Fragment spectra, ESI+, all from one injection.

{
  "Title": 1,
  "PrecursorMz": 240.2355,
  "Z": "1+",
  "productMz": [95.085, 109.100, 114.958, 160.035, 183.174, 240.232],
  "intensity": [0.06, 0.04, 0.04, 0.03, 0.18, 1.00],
  "ann": ["C7H11+ loss of C8H19NO", "C8H13+ loss of C7H17NO", "", "", "C12H23O+ loss of C3H7N", "precursor"]
}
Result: The ion is C15H30NO+. RT = 5.9 min

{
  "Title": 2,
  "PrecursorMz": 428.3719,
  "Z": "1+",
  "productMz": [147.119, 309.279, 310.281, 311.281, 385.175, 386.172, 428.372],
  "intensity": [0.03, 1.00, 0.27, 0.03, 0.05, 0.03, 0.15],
  "ann": ["", "C20H37O2+ loss of C5H13NO2", "", "", "", "", "precursor"]
}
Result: The ion is C25H50NO4+. RT = 8.2 min

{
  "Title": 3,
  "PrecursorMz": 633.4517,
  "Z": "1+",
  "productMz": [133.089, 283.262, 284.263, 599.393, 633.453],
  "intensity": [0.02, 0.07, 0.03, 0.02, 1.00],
  "ann": ["", "C18H35O2+", "", "", "precursor"]
}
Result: C32H66NaO10+; most likely C32H66O10 as [M+Na]+. No structure assigned. Likely class: Organooxygen compounds. This ion alone may not settle the call. RT = 9.4 min

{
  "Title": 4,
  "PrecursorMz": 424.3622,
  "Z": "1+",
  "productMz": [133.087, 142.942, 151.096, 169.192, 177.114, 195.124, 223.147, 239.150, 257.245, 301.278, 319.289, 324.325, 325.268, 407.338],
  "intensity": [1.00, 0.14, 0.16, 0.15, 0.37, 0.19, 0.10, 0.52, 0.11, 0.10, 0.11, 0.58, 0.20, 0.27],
  "ann": ["", "", "C6H15O4+", "", "", "C8H19O5+", "", "C10H23O6+ loss of C12H27N", "", "", "", "C21H42NO+ loss of CH8O5", "", "C22H47O6+ loss of NH3"]
}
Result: The ion is C22H50NO6+. Likely class: Organooxygen compounds. RT = 8.5 min

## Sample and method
Source given for the study: Homo sapiens
Mass spectrometer: maXis
This injection: material: child mattress dust; health: asthma
Data set: Mattress Dust
MassIVE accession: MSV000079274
